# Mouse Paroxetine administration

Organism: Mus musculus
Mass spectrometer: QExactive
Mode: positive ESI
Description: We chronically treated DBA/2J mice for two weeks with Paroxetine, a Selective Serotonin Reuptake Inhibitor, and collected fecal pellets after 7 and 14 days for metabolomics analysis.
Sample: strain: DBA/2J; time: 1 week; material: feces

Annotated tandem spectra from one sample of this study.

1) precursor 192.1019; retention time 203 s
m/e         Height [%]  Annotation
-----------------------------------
95.0856     3
119.0856    5           C9H11+ (loss of C2H3NO2)
128.0195    2
133.1013    9           C10H13+ (loss of CHNO2)
135.1169    6
146.0965    100         C10H12N+ (loss of CH2O2)
147.0999    11
174.0914    5           C11H12NO+ (loss of H2O)
175.1482    9
192.1019    41          precursor
Annotation?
Composition C11H14NO2+; not identified further. Estimated probability 0.99.

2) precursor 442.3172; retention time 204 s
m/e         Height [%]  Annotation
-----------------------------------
70.0656     15
81.0701     14          C6H9+
84.0809     30
86.0966     18
95.0858     20          C7H11+
147.1165    12          C11H15+
168.1018    22          C9H14NO2+
211.1483    14          C16H19+
335.2383    23
353.2480    90          C24H33O2+ (loss of H11NO4)
354.2511    27
371.2586    100         C24H35O3+ (loss of H9NO3)
372.2615    26
389.2694    30          C24H37O4+ (loss of 2 H2O + NH3)
What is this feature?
Composition C24H44NO6+; not identified further. Class: Steroids and steroid derivatives. Estimated probability 1.00.

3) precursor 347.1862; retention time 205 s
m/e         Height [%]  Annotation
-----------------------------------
159.0808    10          C11H11O+
161.0600    12          C10H9O2+
201.0912    100         C13H13O2+
202.0943    13
211.1124    12          C15H15O+
213.0923    8           C14H13O2+
227.1072    12          C15H15O2+
267.1744    57          C19H23O+ (loss of CH4O4)
283.1692    14          C19H23O2+ (loss of CH2O2 + H2O)
285.1856    14          C19H25O2+ (loss of CH2O3)
329.1748    64          C20H25O4+ (loss of H2O)
330.1772    14
331.1908    19
347.1859    14          precursor
What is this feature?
Composition C20H27O5+; not identified further. Estimated probability 1.00.

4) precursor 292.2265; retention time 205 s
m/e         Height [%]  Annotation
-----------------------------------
69.0701     13          C5H9+
81.0702     14          C6H9+
93.0700     12          C7H9+
95.0491     10          C6H7O+
95.0855     14          C7H11+
119.0855    9           C9H11+
130.0503    15
151.1118    21          C10H15O+
159.1173    8           C12H15+
168.1022    10          C9H14NO2+
274.2165    15          C18H28NO+ (loss of H2O)
275.1646    9
275.2004    16          C18H27O2+ (loss of NH3)
292.2270    100         precursor
Annotation?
Composition C18H30NO2+; not identified further. Estimated probability 0.98.

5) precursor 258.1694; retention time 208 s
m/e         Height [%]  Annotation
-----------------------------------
69.0703     28          C5H9+
75.0266     42
76.0397     65          C2H6NO2+
81.0702     49          C6H9+
95.0856     27          C7H11+
105.0701    39          C8H9+
107.0856    37          C8H11+
109.1013    30          C8H13+
121.1013    55          C9H13+
123.1169    100         C9H15+
147.1170    74          C11H15+
165.1278    38          C11H17O+ (loss of C2H7NO3)
221.1543    25
240.1608    28          C13H22NO3+ (loss of H2O)
Which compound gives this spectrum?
Composition C13H24NO4+; not identified further. Class: Carboxylic acids and derivatives. Estimated probability 0.99.

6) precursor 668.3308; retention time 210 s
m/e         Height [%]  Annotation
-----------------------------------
70.0655     3
95.0856     4
135.1169    3
159.1170    5           C12H15+
213.1640    7           C16H21+
227.1798    3
245.1524    3
291.2675    4
313.2158    4
337.2516    4           C24H33O+
355.2637    100         C24H35O2+
356.2670    22
373.2744    61          C24H37O3+
374.2776    17
Identity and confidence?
Likely formula C30H50O13S ([M+NH4]+, ion C30H54NO13S+). Class: Steroids and steroid derivatives. Estimated probability 0.96.

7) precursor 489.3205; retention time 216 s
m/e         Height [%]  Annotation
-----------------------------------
95.0856     28          C7H11+
105.0700    24          C8H9+
107.0856    22          C8H11+
119.0857    38          C9H11+
131.0857    27          C10H11+
133.1013    35          C10H13+
145.1013    41          C11H13+
157.1015    28          C12H13+
159.1171    60          C12H15+
161.1327    100         C12H17+
171.1169    29          C13H15+
173.1327    77          C13H17+
187.1482    31          C14H19+
189.1275    23
Best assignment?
Level 3: related to the [M+H]+ ion of ilexgeninA, CC1CCC2(C(=O)O)CCC3(C)C(=CCC4C5(C)CCC(O)C(C)(C(=O)O)C5CCC43C)C2C1(C)O, with -CH2 (-14.0157 Da). So [M+H]+ of C29H44O6. The formula is firmer than the structure.

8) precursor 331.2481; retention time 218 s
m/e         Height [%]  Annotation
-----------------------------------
67.0546     16          C5H7+
81.0701     20          C6H9+
93.0700     14          C7H9+
95.0856     26          C7H11+
105.0337    8           C7H5O+
107.0856    15          C8H11+
109.1013    11          C8H13+
121.1013    29          C9H13+
135.1169    23          C10H15+
139.1118    9           C9H15O+
149.0599    100         C9H9O2+
259.2053    10          C18H27O+ (loss of H8O4)
277.2159    27          C18H29O2+ (loss of 3 H2O)
295.2260    12          C18H31O3+ (loss of 2 H2O)
Which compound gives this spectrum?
Likely formula C18H34O5 ([M+H]+, ion C18H35O5+). Estimated probability 0.98.

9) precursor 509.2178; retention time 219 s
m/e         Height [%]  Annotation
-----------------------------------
173.1180    3
411.2512    100         C24H36NaO4+ (loss of H2O4S)
412.2545    29
429.2617    55          C24H38NaO5+ (loss of SO3)
430.2654    16
Which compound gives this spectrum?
Likely formula C24H38O8S ([M+Na]+, ion C24H38NaO8S+). Class: Steroids and steroid derivatives. Estimated probability 0.99.
Chance of each structure for C24H38O8S [M+Na]+: CC(CCC(=O)O)C1CCC2C3C(O)CC4CC(OS(=O)(=O)O)CCC4(C)C3CC(=O)C12C (in silico), p=0.13 | CC(CCC(=O)O)C1CCC2C3C(OS(=O)(=O)O)CC4CC(=O)CCC4(C)C3CC(O)C12C, p=0.13 | CC(CCC(=O)O)C1CCC2C3C(=O)CC4CC(O)CCC4(C)C3CC(OS(=O)(=O)O)C12C (in silico), p=0.03 | not listed, p=0.71

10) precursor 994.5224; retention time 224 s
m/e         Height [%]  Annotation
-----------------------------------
213.1640    4
241.1951    2
245.1538    3
313.2157    2
319.2423    3
337.2523    4
355.2637    100         C24H35O2+
356.2670    21
373.2742    84          C24H37O3+
374.2777    17
391.2845    4           C24H39O4+
408.3114    12          C24H42NO4+
409.3152    3
426.3219    3
What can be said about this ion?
Composition C48H84NO16S2+; not identified further. This ion alone may not settle the call. Estimated probability 0.92.

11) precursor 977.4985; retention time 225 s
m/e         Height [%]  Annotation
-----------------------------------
86.0966     2
107.0853    3
159.1162    2
213.1642    2
241.1962    2
245.1538    3
261.1844    2
337.2549    2
355.2637    100         C24H35O2+
356.2666    20
373.2746    80          C24H37O3+
374.2782    13
534.5370    2
Identity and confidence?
Composition C48H81O16S2+; not identified further. Estimated probability 1.00.
Chance of each structure for C24H40O8S [2M+H]+: Cholic acid 3-sulfate, CC(CCC(=O)O)C1CCC2C3C(O)CC4CC(OS(=O)(=O)O)CCC4(C)C3CC(O)C12C, p=0.13 | not listed, p=0.87

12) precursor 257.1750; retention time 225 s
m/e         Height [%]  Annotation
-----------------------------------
57.0340     14          C3H5O+
95.0856     14          C7H11+
101.0599    13          C5H9O2+
113.0962    11
119.0857    20          C9H11+
121.1013    92          C9H13+
122.1047    9
133.1013    19          C10H13+
175.1483    100         C13H19+ (loss of CH6O4)
176.1517    15
193.1588    15          C13H21O+ (loss of CH2O2 + H2O)
211.1693    13          C13H23O2+ (loss of CH2O2)
239.1657    10          C14H23O3+ (loss of H2O)
257.1745    20          precursor
Annotation?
Level 3: related to the [M+H]+ ion of Dodecanedioic acid, O=C(O)CCCCCCCCCCC(=O)O, with +C2H2 (+26.0157 Da). So [M+H]+ of C14H24O4. Treat the relationship as a lead only.

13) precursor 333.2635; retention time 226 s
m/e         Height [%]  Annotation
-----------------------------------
67.0546     41          C5H7+
69.0703     19          C5H9+
81.0701     77          C6H9+
95.0856     83          C7H11+
107.0856    17          C8H11+
109.1013    55          C8H13+
121.1013    27          C9H13+
123.1169    30          C9H15+
135.1169    22          C10H15+
137.1326    16          C10H17+
147.1169    17          C11H15+
261.2213    33          C18H29O+ (loss of H8O4)
279.2317    100         C18H31O2+ (loss of 3 H2O)
280.2350    22
Identity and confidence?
Likely formula C18H36O5 ([M+H]+, ion C18H37O5+). Class: Fatty Acyls. Estimated probability 0.97.
Chance of each structure for C18H36O5 [M+H]+: CCCCCC(O)C(O)CC(O)CCCCCCCCC(=O)O (in silico), p=0.05 | 9,10,13-trihydroxystearic acid, CCCCCC(O)CCC(O)C(O)CCCCCCCC(=O)O, p=0.04 | 9,12,13-trihydroxyoctadecanoic acid, CCCCCC(O)C(O)CCC(O)CCCCCCCC(=O)O (in silico), p=0.03 | not listed, p=0.88

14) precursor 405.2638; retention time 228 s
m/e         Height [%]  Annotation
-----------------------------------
95.0857     14          C7H11+
159.1171    14          C12H15+
195.1169    13          C15H15+
197.1324    11          C15H17+
243.1386    13          C16H19O2+
305.2255    37          C23H29+
323.2368    47          C23H31O+ (loss of CH6O4)
324.2396    16
333.2208    18          C24H29O+ (loss of H8O4)
351.2323    100         C24H31O2+ (loss of 3 H2O)
352.2358    28
369.2428    70          C24H33O3+ (loss of 2 H2O)
370.2454    24
387.2535    30          C24H35O4+ (loss of H2O)
Annotation?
[M+H]+, C24H36O5, CC(CCC(=O)O)C1CCC2C3C(=O)CC4CC(O)CCC4(C)C3CC(=O)C12C, 3a-7,12-diketo-cholanic-acid [level 2] No standard was run, so an isomer is possible.

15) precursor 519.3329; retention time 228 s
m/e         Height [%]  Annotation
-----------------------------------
95.0856     58          C7H11+
119.0856    59          C9H11+
121.1013    60          C9H13+
145.1012    66          C11H13+
147.1167    65          C11H15+
159.1172    74          C12H15+
173.1327    71          C13H17+
175.1484    99          C13H19+
187.1483    100         C14H19+
215.1435    68          C15H19O+
233.1538    75          C15H21O2+
263.1633    67          C16H23O3+
483.3129    52          C30H43O5+ (loss of 2 H2O)
501.3221    67          C30H45O6+ (loss of H2O)
What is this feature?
Tentative composition C30H47O7+. Estimated probability 0.88.

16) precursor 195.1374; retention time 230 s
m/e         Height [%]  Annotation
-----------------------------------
57.0705     23          C4H9+
58.0657     35
67.0546     32          C5H7+
73.0288     26          C3H5O2+
81.0701     57          C6H9+
89.0599     100
93.0700     44          C7H9+
107.0855    25          C8H11+ (loss of C4H8O2)
113.9638    54
131.9744    23
133.0860    26
135.0442    95
135.1169    28          C10H15+ (loss of C2H4O2)
177.0549    30
What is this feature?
Composition C12H19O2+; not identified further. Estimated probability 1.00.

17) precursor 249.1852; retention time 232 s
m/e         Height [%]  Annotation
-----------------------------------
67.0547     17          C5H7+
79.0545     22          C6H7+
81.0701     24          C6H9+
93.0700     36          C7H9+
95.0856     18          C7H11+
107.0857    45          C8H11+
121.1013    74          C9H13+
124.0872    24
125.0904    20
133.1013    19          C10H13+
135.1174    31          C10H15+
137.0963    17          C9H13O+
161.0964    22          C11H13O+ (loss of C5H12O)
249.1850    100         precursor
What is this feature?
Composition C16H25O2+; not identified further. Estimated probability 1.00.

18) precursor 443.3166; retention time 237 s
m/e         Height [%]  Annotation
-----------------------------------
81.0701     57          C6H9+
95.0856     80          C7H11+
105.0701    41          C8H9+
107.0854    70          C8H11+
119.0858    42          C9H11+
121.1011    48          C9H13+
145.1014    43          C11H13+
147.1169    48          C11H15+
159.1170    56          C12H15+
161.1329    54          C12H17+
173.1332    65          C13H17+
175.1477    42          C13H19+
187.1482    52          C14H19+
425.3050    100         C28H41O3+ (loss of H2O)
Best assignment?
Composition C28H43O4+; not identified further. Estimated probability 1.00.

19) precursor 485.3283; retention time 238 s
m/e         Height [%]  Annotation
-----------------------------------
95.0857     32          C7H11+
107.0855    26          C8H11+
109.1014    27          C8H13+
111.0806    100         C7H11O+
121.1012    27          C9H13+
147.1170    30          C11H15+
149.1327    28          C11H17+
159.1171    38          C12H15+
161.1327    48          C12H17+
173.1327    66          C13H17+
175.1483    27          C13H19+
187.1484    26          C14H19+
189.1638    30          C14H21+
201.1640    54          C15H21+
Which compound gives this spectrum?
Likely formula C30H44O5 ([M+H]+, ion C30H45O5+). Estimated probability 0.83.

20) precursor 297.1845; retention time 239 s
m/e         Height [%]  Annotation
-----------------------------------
67.0547     8           C5H7+
81.0701     13          C6H9+
93.0699     9           C7H9+
95.0857     13          C7H11+
113.0962    8           C7H13O+
133.1011    7           C10H13+
145.1013    53          C11H13+
195.1172    13          C15H15+
209.1328    9           C16H17+ (loss of C4H8O2)
236.1560    15          C18H20+•
251.1796    22          C19H23+ (loss of CH2O2)
279.2319    12
282.1613    15          C19H22O2+•
297.1845    100         precursor
Best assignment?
Composition C20H25O2+; not identified further. Class: Prenol lipids. Estimated probability 1.00.
